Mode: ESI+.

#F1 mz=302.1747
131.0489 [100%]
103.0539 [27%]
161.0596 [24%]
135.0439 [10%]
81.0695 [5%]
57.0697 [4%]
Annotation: Ion formula C18H24NO3+; adduct and structure open. Class: Benzodioxoles. RT = 603 s.
Peak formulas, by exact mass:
- 161.0596 C10H9O2+
- 135.0439 C8H7O2+
- 131.0489 C9H7O+
- 103.0539 C8H7+
- 81.0695 C6H9+

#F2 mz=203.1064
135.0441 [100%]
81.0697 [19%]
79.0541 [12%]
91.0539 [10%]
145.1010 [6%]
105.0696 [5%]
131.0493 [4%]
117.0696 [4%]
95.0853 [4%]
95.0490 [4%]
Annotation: Ion formula C13H15O2+; adduct and structure open. RT = 603 s.
Peak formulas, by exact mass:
- 145.1010 C11H13+ (C2H2O2 lost)
- 135.0441 C8H7O2+ (C5H8 lost)
- 131.0493 C9H7O+ (C4H8O lost)
- 117.0696 C9H9+ (C4H6O2 lost)
- 105.0696 C8H9+ (C5H6O2 lost)
- 95.0853 C7H11+
- 91.0539 C7H7+
- 81.0697 C6H9+
- 79.0541 C6H7+

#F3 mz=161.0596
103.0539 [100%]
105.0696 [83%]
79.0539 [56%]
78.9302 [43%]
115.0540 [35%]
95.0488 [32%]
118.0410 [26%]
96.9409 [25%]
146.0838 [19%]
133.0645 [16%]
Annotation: Ion formula C10H9O2+; adduct and structure open. Co-elutes with F1, which gives this ion as a fragment: possibly formed in the source. RT = 604 s.
Peak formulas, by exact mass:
- 133.0645 C9H9O+ (CO lost)
- 118.0410 C8H6O+•
- 115.0540 C9H7+ (CH2O2 lost)
- 105.0696 C8H9+ (C2O2 lost)
- 103.0539 C8H7+ (C2H2O2 lost)
- 95.0488 C6H7O+ (C4H2O lost)
- 79.0539 C6H7+ (C4H2O2 lost)

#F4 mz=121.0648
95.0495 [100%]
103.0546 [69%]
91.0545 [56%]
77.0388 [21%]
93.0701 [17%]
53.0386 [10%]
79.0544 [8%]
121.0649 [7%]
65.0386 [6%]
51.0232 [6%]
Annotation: Ion formula C8H9O+; adduct and structure open. RT = 604 s.
Peak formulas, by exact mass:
- 121.0649 precursor
- 103.0546 C8H7+ (H2O lost)
- 95.0495 C6H7O+ (C2H2 lost)
- 93.0701 C7H9+ (CO lost)
- 91.0545 C7H7+ (CH2O lost)
- 79.0544 C6H7+ (C2H2O lost)
- 77.0388 C6H5+ (C2H4O lost)
- 65.0386 C5H5+ (C3H4O lost)
- 53.0386 C4H5+ (C4H4O lost)
- 51.0232 C4H3+ (C4H6O lost)

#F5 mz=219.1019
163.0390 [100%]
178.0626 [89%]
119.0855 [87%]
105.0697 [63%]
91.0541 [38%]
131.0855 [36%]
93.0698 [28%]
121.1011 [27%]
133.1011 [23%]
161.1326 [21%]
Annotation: Ion formula C13H15O3+; adduct and structure open. RT = 608 s.
Peak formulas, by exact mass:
- 178.0626 C10H10O3+•
- 163.0390 C9H7O3+ (C4H8 lost)
- 133.1011 C10H13+ (C3H2O3 lost)
- 131.0855 C10H11+ (C3H4O3 lost)
- 121.1011 C9H13+ (C4H2O3 lost)
- 119.0855 C9H11+
- 105.0697 C8H9+
- 93.0698 C7H9+
- 91.0541 C7H7+

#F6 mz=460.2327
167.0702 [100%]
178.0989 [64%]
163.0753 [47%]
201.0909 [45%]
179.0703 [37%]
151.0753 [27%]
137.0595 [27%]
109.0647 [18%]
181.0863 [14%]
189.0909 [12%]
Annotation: Ion formula C25H34NO7+; adduct and structure open. RT = 608 s.
Peak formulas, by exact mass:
- 201.0909 C13H13O2+
- 189.0909 C12H13O2+
- 181.0863 C10H13O3+
- 179.0703 C10H11O3+
- 178.0989 C11H14O2+•
- 167.0702 C9H11O3+
- 163.0753 C10H11O2+
- 151.0753 C9H11O2+
- 137.0595 C8H9O2+
- 109.0647 C7H9O+

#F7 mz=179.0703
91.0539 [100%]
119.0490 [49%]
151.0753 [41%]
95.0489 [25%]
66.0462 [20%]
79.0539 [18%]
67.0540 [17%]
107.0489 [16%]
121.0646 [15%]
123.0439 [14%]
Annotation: Ion formula C10H11O3+; adduct and structure open. Co-elutes with F6, which gives this ion as a fragment: possibly formed in the source. RT = 610 s.
Peak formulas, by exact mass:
- 151.0753 C9H11O2+ (CO lost)
- 123.0439 C7H7O2+ (C3H4O lost)
- 121.0646 C8H9O+ (C2H2O2 lost)
- 119.0490 C8H7O+ (C2H4O2 lost)
- 107.0489 C7H7O+ (C3H4O2 lost)
- 95.0489 C6H7O+ (C4H4O2 lost)
- 91.0539 C7H7+ (C3H4O3 lost)
- 79.0539 C6H7+
- 67.0540 C5H7+

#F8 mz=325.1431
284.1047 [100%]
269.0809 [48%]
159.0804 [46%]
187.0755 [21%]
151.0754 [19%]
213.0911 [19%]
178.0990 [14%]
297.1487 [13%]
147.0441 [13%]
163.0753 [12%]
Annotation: Ion formula C20H21O4+; adduct and structure open. RT = 610 s.
Peak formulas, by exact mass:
- 297.1487 C19H21O3+ (CO lost)
- 284.1047 C17H16O4+•
- 269.0809 C16H13O4+ (C4H8 lost)
- 213.0911 C14H13O2+
- 187.0755 C12H11O2+
- 178.0990 C11H14O2+•
- 163.0753 C10H11O2+
- 159.0804 C11H11O+
- 151.0754 C9H11O2+
- 147.0441 C9H7O2+

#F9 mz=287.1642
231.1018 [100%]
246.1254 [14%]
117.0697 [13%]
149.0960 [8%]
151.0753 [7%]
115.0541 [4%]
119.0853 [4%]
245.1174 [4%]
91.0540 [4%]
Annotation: Ion formula C18H23O3+; adduct and structure open. Class: Benzene and substituted derivatives. RT = 610 s.
Peak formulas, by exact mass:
- 246.1254 C15H18O3+•
- 231.1018 C14H15O3+ (C4H8 lost)
- 151.0753 C9H11O2+
- 149.0960 C10H13O+
- 117.0697 C9H9+

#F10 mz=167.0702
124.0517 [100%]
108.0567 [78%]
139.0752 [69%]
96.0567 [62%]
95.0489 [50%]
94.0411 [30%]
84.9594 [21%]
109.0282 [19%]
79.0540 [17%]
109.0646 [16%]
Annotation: Level 3: C9H10O3 | [M+H]+ | 3,4-Dimethoxybenzaldehyde or isomer | COc1ccc(C=O)cc1OC Co-elutes with F6, which gives this ion as a fragment: possibly formed in the source. RT = 610 s.
Peak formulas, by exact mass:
- 139.0752 C8H11O2+ (CO lost)
- 124.0517 C7H8O2+•
- 109.0646 C7H9O+ (C2H2O2 lost)
- 109.0282 C6H5O2+ (C3H6O lost)
- 108.0567 C7H8O+•
- 95.0489 C6H7O+ (C3H4O2 lost)
- 94.0411 C6H6O+•

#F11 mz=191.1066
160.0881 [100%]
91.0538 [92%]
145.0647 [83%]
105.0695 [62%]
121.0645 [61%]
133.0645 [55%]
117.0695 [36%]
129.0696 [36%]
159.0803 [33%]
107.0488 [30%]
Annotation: Ion formula C12H15O2+; adduct and structure open. RT = 610 s.
Peak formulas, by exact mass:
- 160.0881 C11H12O+•
- 159.0803 C11H11O+ (CH4O lost)
- 145.0647 C10H9O+ (C2H6O lost)
- 133.0645 C9H9O+ (C3H6O lost)
- 129.0696 C10H9+ (C2H6O2 lost)
- 121.0645 C8H9O+ (C4H6O lost)
- 117.0695 C9H9+ (C3H6O2 lost)
- 107.0488 C7H7O+ (C5H8O lost)
- 105.0695 C8H9+ (C4H6O2 lost)
- 91.0538 C7H7+

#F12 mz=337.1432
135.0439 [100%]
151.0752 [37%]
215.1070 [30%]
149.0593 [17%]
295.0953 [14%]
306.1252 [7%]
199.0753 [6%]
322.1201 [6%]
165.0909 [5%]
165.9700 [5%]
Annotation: Ion formula C21H21O4+; adduct and structure open. RT = 612 s.
Peak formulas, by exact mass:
- 295.0953 C18H15O4+ (C3H6 lost)
- 215.1070 C14H15O2+
- 199.0753 C13H11O2+
- 165.0909 C10H13O2+
- 151.0752 C9H11O2+
- 149.0593 C9H9O2+
- 135.0439 C8H7O2+

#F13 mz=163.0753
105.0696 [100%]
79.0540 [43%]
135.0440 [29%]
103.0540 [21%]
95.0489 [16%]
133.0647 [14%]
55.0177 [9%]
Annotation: Ion formula C10H11O2+; adduct and structure open. RT = 614 s.
Peak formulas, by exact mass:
- 135.0440 C8H7O2+ (C2H4 lost)
- 133.0647 C9H9O+ (CH2O lost)
- 105.0696 C8H9+ (C2H2O2 lost)
- 103.0540 C8H7+ (C2H4O2 lost)
- 95.0489 C6H7O+ (C4H4O lost)
- 79.0540 C6H7+ (C4H4O2 lost)
- 55.0177 C3H3O+

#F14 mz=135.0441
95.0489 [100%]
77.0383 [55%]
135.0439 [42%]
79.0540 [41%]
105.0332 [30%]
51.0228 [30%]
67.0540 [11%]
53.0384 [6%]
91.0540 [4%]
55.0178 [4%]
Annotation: Ion formula C8H7O2+; adduct and structure open. Possibly an in-source product of F12. RT = 614 s.
Peak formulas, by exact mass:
- 135.0439 precursor
- 105.0332 C7H5O+ (CH2O lost)
- 91.0540 C7H7+ (CO2 lost)
- 79.0540 C6H7+ (C2O2 lost)
- 77.0383 C6H5+ (C2H2O2 lost)
- 53.0384 C4H5+ (C4H2O2 lost)
- 51.0228 C4H3+ (C4H4O2 lost)

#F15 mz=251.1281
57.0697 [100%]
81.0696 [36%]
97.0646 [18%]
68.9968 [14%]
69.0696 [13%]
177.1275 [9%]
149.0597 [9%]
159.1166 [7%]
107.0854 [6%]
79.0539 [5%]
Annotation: C14H19O4+; most likely C14H18O4 as [M+H]+. No structure assigned. RT = 619 s.
Peak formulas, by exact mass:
- 177.1275 C12H17O+ (C2H2O3 lost)
- 159.1166 C12H15+ (C2H4O4 lost)
- 149.0597 C9H9O2+
- 107.0854 C8H11+
- 97.0646 C6H9O+
- 81.0696 C6H9+
- 79.0539 C6H7+
- 69.0696 C5H9+
- 68.9968 C3HO2+
- 57.0697 C4H9+
Ranked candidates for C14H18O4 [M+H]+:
- 3,6-ditert-butylfuro[3,2-b]furan-2,5-dione, CC(C)(C)C1=C2OC(=O)C(C(C)(C)C)=C2OC1=O: 0.10
- 1,4-ditert-butylfuro[3,4-c]furan-3,6-dione, CC(C)(C)C1=C2C(=O)OC(C(C)(C)C)=C2C(=O)O1: 0.07
- C=CC1(C)COC(=O)C12OC(C(C)CC)=CC2=O: 0.06
- other: 0.77

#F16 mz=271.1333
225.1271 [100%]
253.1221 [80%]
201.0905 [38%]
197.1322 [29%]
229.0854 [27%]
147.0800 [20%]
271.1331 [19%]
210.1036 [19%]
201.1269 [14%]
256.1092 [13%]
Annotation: Ion formula C17H19O3+; adduct and structure open. RT = 622 s.
Peak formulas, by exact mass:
- 271.1331 precursor
- 256.1092 C16H16O3+•
- 253.1221 C17H17O2+ (H2O lost)
- 229.0854 C14H13O3+ (C3H6 lost)
- 225.1271 C16H17O+ (CH2O2 lost)
- 210.1036 C15H14O+•
- 201.1269 C14H17O+ (C3H2O2 lost)
- 201.0905 C13H13O2+ (C4H6O lost)
- 197.1322 C15H17+ (C2H2O3 lost)
- 147.0800 C10H11O+

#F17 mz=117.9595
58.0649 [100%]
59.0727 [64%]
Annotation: No annotation. RT = 624 s

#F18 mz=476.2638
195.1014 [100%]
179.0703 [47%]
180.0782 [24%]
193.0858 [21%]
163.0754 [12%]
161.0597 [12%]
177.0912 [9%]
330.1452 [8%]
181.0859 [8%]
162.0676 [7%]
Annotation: C26H38NO7+; most likely C26H34O7 as [M+NH4]+. No structure assigned. RT = 631 s.
Peak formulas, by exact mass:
- 195.1014 C11H15O3+
- 193.0858 C11H13O3+
- 181.0859 C10H13O3+
- 180.0782 C10H12O3+•
- 179.0703 C10H11O3+
- 177.0912 C11H13O2+
- 163.0754 C10H11O2+
- 161.0597 C10H9O2+

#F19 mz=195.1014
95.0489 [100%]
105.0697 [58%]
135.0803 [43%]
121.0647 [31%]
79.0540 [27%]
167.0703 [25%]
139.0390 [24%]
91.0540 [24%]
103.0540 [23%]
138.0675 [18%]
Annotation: C11H15O3+; most likely C11H14O3 as [M+H]+. No structure assigned. RT = 632 s.
Peak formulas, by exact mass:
- 167.0703 C9H11O3+ (C2H4 lost)
- 139.0390 C7H7O3+ (C4H8 lost)
- 138.0675 C8H10O2+•
- 135.0803 C9H11O+ (C2H4O2 lost)
- 121.0647 C8H9O+ (C3H6O2 lost)
- 105.0697 C8H9+ (C3H6O3 lost)
- 103.0540 C8H7+ (C3H8O3 lost)
- 95.0489 C6H7O+
- 91.0540 C7H7+
- 79.0540 C6H7+

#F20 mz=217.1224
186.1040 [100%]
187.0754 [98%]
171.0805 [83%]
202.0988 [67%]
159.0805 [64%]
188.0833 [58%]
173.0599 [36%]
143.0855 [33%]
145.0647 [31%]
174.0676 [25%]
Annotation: Ion formula C14H17O2+; adduct and structure open. May be an in-source fragment. RT = 634 s.
Peak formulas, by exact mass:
- 202.0988 C13H14O2+•
- 188.0833 C12H12O2+•
- 187.0754 C12H11O2+ (C2H6 lost)
- 186.1040 C13H14O+•
- 174.0676 C11H10O2+•
- 173.0599 C11H9O2+ (C3H8 lost)
- 171.0805 C12H11O+ (C2H6O lost)
- 159.0805 C11H11O+ (C3H6O lost)
- 145.0647 C10H9O+ (C4H8O lost)
- 143.0855 C11H11+ (C3H6O2 lost)

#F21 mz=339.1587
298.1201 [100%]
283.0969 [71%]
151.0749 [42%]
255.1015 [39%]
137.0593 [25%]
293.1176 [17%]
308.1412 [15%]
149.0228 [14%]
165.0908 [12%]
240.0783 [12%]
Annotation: Ion formula C21H23O4+; adduct and structure open. RT = 635 s.
Peak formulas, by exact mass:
- 308.1412 C20H20O3+•
- 298.1201 C18H18O4+•
- 293.1176 C19H17O3+ (C2H6O lost)
- 283.0969 C17H15O4+ (C4H8 lost)
- 255.1015 C16H15O3+ (C5H8O lost)
- 240.0783 C15H12O3+•
- 165.0908 C10H13O2+
- 151.0749 C9H11O2+
- 149.0228 C8H5O3+
- 137.0593 C8H9O2+

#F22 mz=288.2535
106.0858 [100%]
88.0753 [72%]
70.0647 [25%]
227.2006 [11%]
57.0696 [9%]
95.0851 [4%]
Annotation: Lauryl diethanolamide, C16H33NO3, [M+H]+, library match (level 2). SMILES CCCCCCCCCCCC(=O)N(CCO)CCO Branching and double-bond position are not determined by this spectrum. RT = 635 s.
Peak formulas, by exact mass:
- 227.2006 C14H27O2+ (C2H7NO lost)
- 106.0858 C4H12NO2+
- 95.0851 C7H11+
- 88.0753 C4H10NO+
- 70.0647 C4H8N+
- 57.0696 C4H9+

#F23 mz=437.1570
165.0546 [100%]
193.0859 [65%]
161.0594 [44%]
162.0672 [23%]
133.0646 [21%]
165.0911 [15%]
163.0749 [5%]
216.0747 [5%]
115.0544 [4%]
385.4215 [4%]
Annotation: C23H26NaO7+; most likely C23H26O7 as [M+Na]+. No structure assigned. RT = 636 s.
Peak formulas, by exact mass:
- 193.0859 C11H13O3+
- 165.0911 C10H13O2+
- 165.0546 C9H9O3+
- 163.0749 C10H11O2+
- 162.0672 C10H10O2+•
- 161.0594 C10H9O2+
- 133.0646 C9H9O+
- 115.0544 C9H7+
Ranked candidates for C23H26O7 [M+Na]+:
- C=CCc1cc(OC)c(OC(C)C(OC(C)=O)c2ccc3c(c2)OCO3)c(OC)c1: 0.50
- other: 0.50

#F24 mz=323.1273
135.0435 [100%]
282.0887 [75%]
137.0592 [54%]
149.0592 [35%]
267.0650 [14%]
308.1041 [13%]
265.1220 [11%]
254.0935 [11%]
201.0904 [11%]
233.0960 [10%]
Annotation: Ion formula C20H19O4+; adduct and structure open. RT = 637 s.
Peak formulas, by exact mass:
- 308.1041 C19H16O4+•
- 282.0887 C17H14O4+•
- 267.0650 C16H11O4+ (C4H8 lost)
- 265.1220 C18H17O2+ (C2H2O2 lost)
- 254.0935 C16H14O3+•
- 233.0960 C17H13O+ (C3H6O3 lost)
- 201.0904 C13H13O2+
- 149.0592 C9H9O2+
- 137.0592 C8H9O2+
- 135.0435 C8H7O2+

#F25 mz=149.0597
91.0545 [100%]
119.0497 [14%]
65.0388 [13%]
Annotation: Ion formula C9H9O2+; adduct and structure open. May be an in-source fragment. May be an in-source fragment of F24. RT = 638 s.
Peak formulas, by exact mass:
- 119.0497 C8H7O+ (CH2O lost)
- 91.0545 C7H7+ (C2H2O2 lost)
- 65.0388 C5H5+ (C4H4O2 lost)

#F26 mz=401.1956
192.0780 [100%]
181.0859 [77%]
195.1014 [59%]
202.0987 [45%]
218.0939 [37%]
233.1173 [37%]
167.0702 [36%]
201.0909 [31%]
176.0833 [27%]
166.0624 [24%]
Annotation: Ion formula C23H29O6+; adduct and structure open. RT = 639 s.
Peak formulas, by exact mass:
- 233.1173 C14H17O3+
- 218.0939 C13H14O3+•
- 202.0987 C13H14O2+•
- 201.0909 C13H13O2+
- 195.1014 C11H15O3+
- 192.0780 C11H12O3+•
- 181.0859 C10H13O3+
- 176.0833 C11H12O2+•
- 167.0702 C9H11O3+
- 166.0624 C9H10O3+•

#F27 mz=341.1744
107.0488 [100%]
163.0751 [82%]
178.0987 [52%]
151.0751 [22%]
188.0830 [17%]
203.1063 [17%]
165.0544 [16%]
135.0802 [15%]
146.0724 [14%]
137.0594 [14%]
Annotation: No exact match. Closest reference: 4-[(1S,2S)-1-hydroxy-2-[2-methoxy-4-[(E)-prop-1-enyl]phenoxy]propyl]-2-methoxyphenol, CC=Cc1ccc(OC(C)C(O)c2ccc(O)c(OC)c2)c(OC)c1 ([M+H-H2O]+ 327.1591), shifted by +14.0157 (+CH2). That gives C21H25O4+. The formula is firmer than the structure. RT = 639 s.
Peak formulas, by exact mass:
- 203.1063 C13H15O2+
- 188.0830 C12H12O2+•
- 178.0987 C11H14O2+•
- 163.0751 C10H11O2+
- 151.0751 C9H11O2+
- 146.0724 C10H10O+•
- 137.0594 C8H9O2+
- 135.0802 C9H11O+
- 107.0488 C7H7O+

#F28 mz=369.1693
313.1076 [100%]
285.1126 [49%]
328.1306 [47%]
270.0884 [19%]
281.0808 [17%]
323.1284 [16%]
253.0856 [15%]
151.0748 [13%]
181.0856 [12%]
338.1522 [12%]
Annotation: Ion formula C22H25O5+; adduct and structure open. RT = 639 s.
Peak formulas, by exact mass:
- 328.1306 C19H20O5+•
- 323.1284 C20H19O4+ (C2H6O lost)
- 313.1076 C18H17O5+ (C4H8 lost)
- 285.1126 C17H17O4+ (C5H8O lost)
- 281.0808 C17H13O4+ (C5H12O lost)
- 270.0884 C16H14O4+•
- 253.0856 C16H13O3+
- 181.0856 C10H13O3+
- 151.0748 C9H11O2+

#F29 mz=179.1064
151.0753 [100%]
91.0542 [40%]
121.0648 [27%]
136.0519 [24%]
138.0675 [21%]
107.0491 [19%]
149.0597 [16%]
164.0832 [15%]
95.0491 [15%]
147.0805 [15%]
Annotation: Ion formula C11H15O2+; adduct and structure open. RT = 645 s.
Peak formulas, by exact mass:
- 164.0832 C10H12O2+•
- 151.0753 C9H11O2+ (C2H4 lost)
- 149.0597 C9H9O2+ (C2H6 lost)
- 147.0805 C10H11O+ (CH4O lost)
- 138.0675 C8H10O2+•
- 136.0519 C8H8O2+•
- 121.0648 C8H9O+ (C3H6O lost)
- 107.0491 C7H7O+ (C4H8O lost)
- 95.0491 C6H7O+ (C5H8O lost)
- 91.0542 C7H7+ (C4H8O2 lost)

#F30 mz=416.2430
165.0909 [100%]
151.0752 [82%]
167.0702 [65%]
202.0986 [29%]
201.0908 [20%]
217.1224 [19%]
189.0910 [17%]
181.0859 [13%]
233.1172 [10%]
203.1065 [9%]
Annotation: Ion formula C24H34NO5+; adduct and structure open. RT = 646 s.
Peak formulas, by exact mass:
- 233.1172 C14H17O3+
- 217.1224 C14H17O2+
- 203.1065 C13H15O2+
- 202.0986 C13H14O2+•
- 201.0908 C13H13O2+
- 189.0910 C12H13O2+
- 181.0859 C10H13O3+
- 167.0702 C9H11O3+
- 165.0909 C10H13O2+
- 151.0752 C9H11O2+

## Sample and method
Sample origin: Piper
Mass spectrometer: Orbitrap ID-X
Preparation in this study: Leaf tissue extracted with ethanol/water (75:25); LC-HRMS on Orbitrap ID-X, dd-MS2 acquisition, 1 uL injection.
Extract: ethanol/water 75:25
Method: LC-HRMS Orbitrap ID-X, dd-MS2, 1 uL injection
Material: leaf
Data set: Piper Plants LC-HRMS Screening
Keywords: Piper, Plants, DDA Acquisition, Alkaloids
